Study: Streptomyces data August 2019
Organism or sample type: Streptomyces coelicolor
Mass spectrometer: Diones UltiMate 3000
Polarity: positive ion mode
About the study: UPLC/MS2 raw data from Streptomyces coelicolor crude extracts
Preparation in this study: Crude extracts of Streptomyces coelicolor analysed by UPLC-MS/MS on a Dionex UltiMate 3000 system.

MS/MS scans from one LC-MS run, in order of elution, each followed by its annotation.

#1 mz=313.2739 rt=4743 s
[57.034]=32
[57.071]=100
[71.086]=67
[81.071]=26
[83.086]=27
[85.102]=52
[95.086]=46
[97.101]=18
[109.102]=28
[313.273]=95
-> Composition C19H37O3+; not identified further.
Assigned peaks: 313.273 C19H37O3+ precursor | 109.102 C8H13+ | 97.101 C7H13+ | 95.086 C7H11+ | 85.102 C6H13+ | 83.086 C6H11+ | 81.071 C6H9+ | 71.086 C5H11+ | 57.071 C4H9+ | 57.034 C3H5O+

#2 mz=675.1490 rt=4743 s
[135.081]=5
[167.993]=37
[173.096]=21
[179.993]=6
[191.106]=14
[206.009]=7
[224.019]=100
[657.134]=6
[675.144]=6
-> Not annotated.

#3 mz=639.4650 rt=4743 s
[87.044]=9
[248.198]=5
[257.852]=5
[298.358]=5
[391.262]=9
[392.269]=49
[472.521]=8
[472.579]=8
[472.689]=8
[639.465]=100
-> Unknown.

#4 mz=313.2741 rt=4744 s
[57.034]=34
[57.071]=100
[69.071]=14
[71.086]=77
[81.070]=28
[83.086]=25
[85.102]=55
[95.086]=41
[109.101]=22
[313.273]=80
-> Composition C19H37O3+; not identified further.
Assigned peaks: 313.273 C19H37O3+ precursor | 109.101 C8H13+ | 95.086 C7H11+ | 85.102 C6H13+ | 83.086 C6H11+ | 81.070 C6H9+ | 71.086 C5H11+ | 69.071 C5H9+ | 57.071 C4H9+ | 57.034 C3H5O+

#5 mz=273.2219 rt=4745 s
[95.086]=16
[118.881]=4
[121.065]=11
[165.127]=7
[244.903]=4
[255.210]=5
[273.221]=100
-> Composition C19H29O+; not identified further.
Assigned peaks: 273.221 C19H29O+ precursor | 255.210 C19H27+ | 165.127 C11H17O+ | 121.065 C8H9O+ | 95.086 C7H11+

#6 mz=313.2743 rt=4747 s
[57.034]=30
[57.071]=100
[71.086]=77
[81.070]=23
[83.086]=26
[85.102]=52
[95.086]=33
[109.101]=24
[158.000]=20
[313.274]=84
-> Composition C19H37O3+; not identified further. Likely class: Glycerolipids.
Assigned peaks: 313.274 C19H37O3+ precursor | 109.101 C8H13+ | 95.086 C7H11+ | 85.102 C6H13+ | 83.086 C6H11+ | 81.070 C6H9+ | 71.086 C5H11+ | 57.071 C4H9+ | 57.034 C3H5O+

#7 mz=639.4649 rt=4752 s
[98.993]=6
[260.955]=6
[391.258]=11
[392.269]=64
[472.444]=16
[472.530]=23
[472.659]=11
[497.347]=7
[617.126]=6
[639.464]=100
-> Unknown.

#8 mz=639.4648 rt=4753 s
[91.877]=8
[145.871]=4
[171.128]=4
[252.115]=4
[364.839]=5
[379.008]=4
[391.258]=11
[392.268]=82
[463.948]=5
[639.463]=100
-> Not annotated.

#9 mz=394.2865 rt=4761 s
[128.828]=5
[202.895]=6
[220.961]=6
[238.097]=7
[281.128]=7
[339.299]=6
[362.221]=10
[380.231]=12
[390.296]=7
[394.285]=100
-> Unknown.

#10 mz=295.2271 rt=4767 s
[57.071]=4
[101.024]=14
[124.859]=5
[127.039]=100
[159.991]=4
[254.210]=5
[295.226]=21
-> Unassigned.

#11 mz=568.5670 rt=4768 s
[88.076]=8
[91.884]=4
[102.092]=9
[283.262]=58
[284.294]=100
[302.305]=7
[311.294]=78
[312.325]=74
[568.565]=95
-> Composition C36H74NO3+; not identified further.
Assigned peaks: 568.565 C36H74NO3+ precursor | 312.325 C20H42NO+ | 311.294 C20H39O2+ | 302.305 C18H40NO2+ | 284.294 C18H38NO+ | 283.262 C18H35O2+

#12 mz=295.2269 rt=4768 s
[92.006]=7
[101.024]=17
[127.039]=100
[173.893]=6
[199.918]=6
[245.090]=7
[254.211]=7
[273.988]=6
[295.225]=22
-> Unknown.

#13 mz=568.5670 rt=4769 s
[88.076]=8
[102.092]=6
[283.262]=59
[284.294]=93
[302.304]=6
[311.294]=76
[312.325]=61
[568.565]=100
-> Composition C36H74NO3+; not identified further.
Assigned peaks: 568.565 C36H74NO3+ precursor | 312.325 C20H42NO+ | 311.294 C20H39O2+ | 302.304 C18H40NO2+ | 284.294 C18H38NO+ | 283.262 C18H35O2+

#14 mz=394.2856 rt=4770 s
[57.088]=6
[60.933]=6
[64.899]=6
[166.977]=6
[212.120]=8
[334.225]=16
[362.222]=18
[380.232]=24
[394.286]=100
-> No confident match or formula.

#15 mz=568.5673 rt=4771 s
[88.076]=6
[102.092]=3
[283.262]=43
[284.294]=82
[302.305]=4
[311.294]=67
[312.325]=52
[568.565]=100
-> Composition C36H74NO3+; not identified further. Likely class: Fatty Acyls.
Assigned peaks: 568.565 C36H74NO3+ precursor | 312.325 C20H42NO+ | 311.294 C20H39O2+ | 302.305 C18H40NO2+ | 284.294 C18H38NO+ | 283.262 C18H35O2+

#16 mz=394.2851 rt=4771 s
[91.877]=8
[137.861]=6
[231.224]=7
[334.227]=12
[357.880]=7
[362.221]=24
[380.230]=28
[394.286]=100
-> Unassigned.

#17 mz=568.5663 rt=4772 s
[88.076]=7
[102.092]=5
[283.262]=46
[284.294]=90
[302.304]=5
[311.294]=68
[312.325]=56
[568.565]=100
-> Composition C36H74NO3+; not identified further. Likely class: Fatty Acyls.
Assigned peaks: 568.565 C36H74NO3+ precursor | 312.325 C20H42NO+ | 311.294 C20H39O2+ | 302.304 C18H40NO2+ | 284.294 C18H38NO+ | 283.262 C18H35O2+

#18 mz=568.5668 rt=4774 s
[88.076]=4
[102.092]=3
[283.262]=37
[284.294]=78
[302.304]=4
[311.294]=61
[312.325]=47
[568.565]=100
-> Composition C36H74NO3+; not identified further.
Assigned peaks: 568.565 C36H74NO3+ precursor | 312.325 C20H42NO+ | 311.294 C20H39O2+ | 302.304 C18H40NO2+ | 284.294 C18H38NO+ | 283.262 C18H35O2+

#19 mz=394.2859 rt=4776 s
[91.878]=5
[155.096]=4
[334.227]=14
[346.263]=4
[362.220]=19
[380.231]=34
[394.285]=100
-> Unknown.

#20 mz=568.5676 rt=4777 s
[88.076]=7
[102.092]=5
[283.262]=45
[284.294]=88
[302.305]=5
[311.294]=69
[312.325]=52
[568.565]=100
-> Composition C36H74NO3+; not identified further.
Assigned peaks: 568.565 C36H74NO3+ precursor | 312.325 C20H42NO+ | 311.294 C20H39O2+ | 302.305 C18H40NO2+ | 284.294 C18H38NO+ | 283.262 C18H35O2+

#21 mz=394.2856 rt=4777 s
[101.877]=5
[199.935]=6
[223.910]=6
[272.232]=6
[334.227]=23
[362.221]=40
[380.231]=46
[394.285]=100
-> Unknown.

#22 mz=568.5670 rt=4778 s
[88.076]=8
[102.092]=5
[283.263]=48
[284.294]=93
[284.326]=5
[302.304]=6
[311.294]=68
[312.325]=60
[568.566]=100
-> Composition C36H74NO3+; not identified further.
Assigned peaks: 568.566 C36H74NO3+ precursor | 312.325 C20H42NO+ | 311.294 C20H39O2+ | 302.304 C18H40NO2+ | 284.294 C18H38NO+ | 283.263 C18H35O2+

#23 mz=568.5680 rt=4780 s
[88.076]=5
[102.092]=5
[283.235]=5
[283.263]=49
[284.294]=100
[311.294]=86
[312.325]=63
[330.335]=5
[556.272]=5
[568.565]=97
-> Composition C36H74NO3+; not identified further. Likely class: Fatty Acyls.
Assigned peaks: 568.565 C36H74NO3+ precursor | 330.335 C20H44NO2+ | 312.325 C20H42NO+ | 311.294 C20H39O2+ | 284.294 C18H38NO+ | 283.263 C18H35O2+

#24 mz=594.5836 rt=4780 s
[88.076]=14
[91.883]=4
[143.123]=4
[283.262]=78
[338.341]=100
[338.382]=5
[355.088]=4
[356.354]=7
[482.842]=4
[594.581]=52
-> Composition C38H76NO3+; not identified further.
Assigned peaks: 594.581 C38H76NO3+ precursor | 356.354 C22H46NO2+ | 338.341 C22H44NO+ | 283.262 C18H35O2+ | 88.076 C4H10NO+

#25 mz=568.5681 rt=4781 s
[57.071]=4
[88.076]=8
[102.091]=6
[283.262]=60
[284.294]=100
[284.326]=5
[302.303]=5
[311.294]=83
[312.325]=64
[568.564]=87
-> Composition C36H74NO3+; not identified further.
Assigned peaks: 568.564 C36H74NO3+ precursor | 312.325 C20H42NO+ | 311.294 C20H39O2+ | 302.303 C18H40NO2+ | 284.294 C18H38NO+ | 283.262 C18H35O2+ | 57.071 C4H9+

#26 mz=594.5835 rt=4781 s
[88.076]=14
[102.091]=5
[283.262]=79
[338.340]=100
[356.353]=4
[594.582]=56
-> Composition C38H76NO3+; not identified further.
Assigned peaks: 594.582 C38H76NO3+ precursor | 356.353 C22H46NO2+ | 338.340 C22H44NO+ | 283.262 C18H35O2+ | 102.091 C5H12NO+ | 88.076 C4H10NO+

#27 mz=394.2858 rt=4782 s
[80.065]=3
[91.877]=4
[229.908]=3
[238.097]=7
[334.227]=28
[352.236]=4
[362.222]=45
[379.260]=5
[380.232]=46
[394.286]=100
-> No confident match or formula.

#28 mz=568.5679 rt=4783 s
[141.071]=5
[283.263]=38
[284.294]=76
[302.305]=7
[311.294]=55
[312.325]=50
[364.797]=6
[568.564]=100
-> Composition C36H74NO3+; not identified further. Likely class: Fatty Acyls.
Assigned peaks: 568.564 C36H74NO3+ precursor | 312.325 C20H42NO+ | 311.294 C20H39O2+ | 302.305 C18H40NO2+ | 284.294 C18H38NO+ | 283.263 C18H35O2+

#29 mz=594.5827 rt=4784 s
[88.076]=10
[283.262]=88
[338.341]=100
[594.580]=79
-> Composition C38H76NO3+; not identified further.
Assigned peaks: 594.580 C38H76NO3+ precursor | 338.341 C22H44NO+ | 283.262 C18H35O2+ | 88.076 C4H10NO+

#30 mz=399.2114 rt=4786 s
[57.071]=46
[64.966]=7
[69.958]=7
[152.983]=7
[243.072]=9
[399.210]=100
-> No annotation.

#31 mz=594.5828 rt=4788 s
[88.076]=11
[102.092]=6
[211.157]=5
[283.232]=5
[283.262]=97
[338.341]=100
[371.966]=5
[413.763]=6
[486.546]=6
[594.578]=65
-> Composition C38H76NO3+; not identified further.
Assigned peaks: 594.578 C38H76NO3+ precursor | 338.341 C22H44NO+ | 283.262 C18H35O2+ | 102.092 C5H12NO+ | 88.076 C4H10NO+

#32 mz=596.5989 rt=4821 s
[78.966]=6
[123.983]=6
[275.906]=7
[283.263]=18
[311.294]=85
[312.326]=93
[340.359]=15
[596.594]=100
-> Composition C38H78NO3+; not identified further.
Assigned peaks: 596.594 C38H78NO3+ precursor | 340.359 C22H46NO+ | 312.326 C20H42NO+ | 311.294 C20H39O2+ | 283.263 C18H35O2+

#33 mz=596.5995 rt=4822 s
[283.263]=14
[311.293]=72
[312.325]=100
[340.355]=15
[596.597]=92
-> Composition C38H78NO3+; not identified further. Likely class: Fatty Acyls.
Assigned peaks: 596.597 C38H78NO3+ precursor | 340.355 C22H46NO+ | 312.325 C20H42NO+ | 311.293 C20H39O2+ | 283.263 C18H35O2+

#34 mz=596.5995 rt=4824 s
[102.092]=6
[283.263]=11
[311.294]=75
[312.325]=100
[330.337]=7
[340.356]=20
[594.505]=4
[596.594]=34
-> Composition C38H78NO3+; not identified further.
Assigned peaks: 596.594 C38H78NO3+ precursor | 340.356 C22H46NO+ | 330.337 C20H44NO2+ | 312.325 C20H42NO+ | 311.294 C20H39O2+ | 283.263 C18H35O2+

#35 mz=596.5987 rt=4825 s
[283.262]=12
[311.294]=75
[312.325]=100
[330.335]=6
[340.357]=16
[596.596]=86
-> Composition C38H78NO3+; not identified further.
Assigned peaks: 596.596 C38H78NO3+ precursor | 340.357 C22H46NO+ | 330.335 C20H44NO2+ | 312.325 C20H42NO+ | 311.294 C20H39O2+ | 283.262 C18H35O2+

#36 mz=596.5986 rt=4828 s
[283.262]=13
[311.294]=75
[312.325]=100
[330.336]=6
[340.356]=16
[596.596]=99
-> Composition C38H78NO3+; not identified further. Likely class: Fatty Acyls.
Assigned peaks: 596.596 C38H78NO3+ precursor | 340.356 C22H46NO+ | 330.336 C20H44NO2+ | 312.325 C20H42NO+ | 311.294 C20H39O2+ | 283.262 C18H35O2+

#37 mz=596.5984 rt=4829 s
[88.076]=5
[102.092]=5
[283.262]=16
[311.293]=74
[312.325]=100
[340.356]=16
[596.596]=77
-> Composition C38H78NO3+; not identified further.
Assigned peaks: 596.596 C38H78NO3+ precursor | 340.356 C22H46NO+ | 312.325 C20H42NO+ | 311.293 C20H39O2+ | 283.262 C18H35O2+

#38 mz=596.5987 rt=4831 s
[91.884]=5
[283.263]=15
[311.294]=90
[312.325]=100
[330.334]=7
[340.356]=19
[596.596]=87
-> Composition C38H78NO3+; not identified further.
Assigned peaks: 596.596 C38H78NO3+ precursor | 340.356 C22H46NO+ | 330.334 C20H44NO2+ | 312.325 C20H42NO+ | 311.294 C20H39O2+ | 283.263 C18H35O2+
